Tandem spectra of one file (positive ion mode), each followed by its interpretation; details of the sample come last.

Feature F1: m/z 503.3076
73.064 32
87.043 83 C4H7O2+
89.060 999 C4H9O2+ (piece *CCOCCO)
90.063 26
117.090 22 C6H13O2+
133.086 679 C6H13O3+ (piece *CCOCCOCCO)
134.089 23
177.112 180 C8H17O4+ (piece *CCOCCOCCOCCO)
-> [M+H]+, C22H46O12, OCCOCCOCCOCCOCCOCCOCCOCCOCCOCCOCCO, undecaethylene glycol [level 2]. Retention 524 s.

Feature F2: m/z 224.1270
162.113 194 C7H16NO3+ (loss of C3H3Na)
162.137 43
192.937 36
224.125 999 C10H19NNaO3+ (precursor)
-> Likely formula C10H19NO3 ([M+Na]+, ion C10H19NNaO3+). Another ion of the same compound would help confirm this. Retention 600 s.

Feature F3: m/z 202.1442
55.054 140 C4H7+
56.963 85
57.030 63
58.064 36
67.052 94
69.070 140 C5H9+
71.084 47
79.051 23
81.072 130
83.050 100 C5H7O+
93.070 142 C7H9+
97.100 170
101.059 45 C5H9O2+
107.088 27
114.128 245 C7H16N+ (loss of C3H4O3)
121.101 999 C9H13+ (loss of CH7NO3)
121.151 27
122.967 113
126.935 107
136.111 63
136.931 96
138.129 761 C9H16N+ (loss of CH2O2 + H2O)
139.113 529
148.957 48
149.095 115
152.977 61
156.139 218 C9H18NO+ (loss of CH2O2)
161.056 62
166.122 563 C10H16NO+ (loss of 2 H2O)
167.106 194
167.171 23
170.937 137
184.134 373 C10H18NO2+ (loss of H2O)
185.121 110
-> Likely formula C10H19NO3 ([M+H]+, ion C10H20NO3+). Retention 600 s.
Chance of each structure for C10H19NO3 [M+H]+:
- 10-amino-10-oxodecanoic acid, NC(=O)CCCCCCCCC(=O)O (31%)
- other (69%)

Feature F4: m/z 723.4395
67.054 110 C5H7+
68.058 42
69.033 43 C4H5O+
79.054 69 C6H7+
81.034 126 C5H5O+
83.048 165
87.043 155 C4H7O2+
89.060 999 C4H9O2+ (piece *CCOCCO)
99.045 60 C5H7O2+
107.049 118 C7H7O+
107.083 67
108.050 61
117.092 79 C6H13O2+
125.064 50
131.071 122 C6H11O3+
133.087 293 C6H13O3+ (piece *CCOCCOCCO)
137.095 48
139.075 50 C8H11O2+
141.091 58 C8H13O2+
145.019 42
163.077 46 C10H11O2+
175.100 41
177.113 61 C8H17O4+ (piece *CCOCCOCCOCCO)
188.093 55
193.103 68 C15H13+
219.138 57 C14H19O2+
254.160 53
257.190 42 C18H25O+
265.163 46
271.755 66
300.165 41
374.221 56
472.262 61
505.307 51
584.053 57
602.168 65
-> C32H66O17, seen as [M+H]+; assigned to HO-PEG16-OH, OCCOCCOCCOCCOCCOCCOCCOCCOCCOCCOCCOCCOCCOCCOCCOCCO. Retention 605 s.
Chance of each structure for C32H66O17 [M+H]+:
- HO-PEG16-OH, OCCOCCOCCOCCOCCOCCOCCOCCOCCOCCOCCOCCOCCOCCOCCOCCO (91%)
- other (9%)

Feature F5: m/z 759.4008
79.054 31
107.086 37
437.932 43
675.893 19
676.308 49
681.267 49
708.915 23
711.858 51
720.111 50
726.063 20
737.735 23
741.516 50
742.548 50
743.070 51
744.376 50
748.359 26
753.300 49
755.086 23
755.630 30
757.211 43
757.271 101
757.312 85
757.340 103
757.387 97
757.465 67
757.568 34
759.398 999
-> Not annotated. Retention 607 s.

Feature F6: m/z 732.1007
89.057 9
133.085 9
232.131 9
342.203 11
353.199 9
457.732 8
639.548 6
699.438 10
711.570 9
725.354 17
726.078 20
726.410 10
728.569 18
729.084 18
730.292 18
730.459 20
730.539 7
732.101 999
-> Unknown. Retention 783 s.

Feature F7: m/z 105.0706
51.024 193 C4H3+ (loss of C4H6)
60.984 20
77.039 154 C6H5+ (loss of C2H4)
79.054 473 C6H7+ (loss of C2H2)
103.054 231
105.070 999 C8H9+ (precursor)
-> Ion formula C8H9+; adduct and structure open. Retention 800 s.

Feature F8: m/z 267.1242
61.027 39
69.033 444 C4H5O+
71.049 145 C4H7O+
81.031 35
83.048 88 C5H7O+
91.039 67 C3H7O3+
93.070 499 C7H9+
105.069 65
111.043 41 C6H7O2+
121.065 999 C8H9O+
133.102 76 C10H13+
205.073 96
235.205 72
245.079 20
-> Ion formula C14H19O5+; adduct and structure open. Retention 802 s.
Chance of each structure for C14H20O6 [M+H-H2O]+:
- Cc1ccc(C2OC(CO)C(O)C(C(O)CO)O2)cc1 (6%)
- Cc1ccc(C2OCC(O)C(C(O)C(O)CO)O2)cc1 (6%)
- other (88%)

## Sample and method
Species: Mus musculus
MS platform: 6545 Q-TOF LC/MS
Study design: Bronchoalveolar lavage fluid from mice with or without induced acute respiratory distress syndrome was analysed by untargeted metabolomics. ARDS mice were treated with engineered extracellular vesicles carrying IL-10 or IL-4, and compared with sham-treated and LPS-only mice and with healthy controls.
Treatment: untreated control
Health: healthy
Extract: chloroform-methanol-water (1:3:1)
Material: bronchoalveolar lavage fluid
Latitude and longitude as deposited: 40.00 N, 83.02 W
Project: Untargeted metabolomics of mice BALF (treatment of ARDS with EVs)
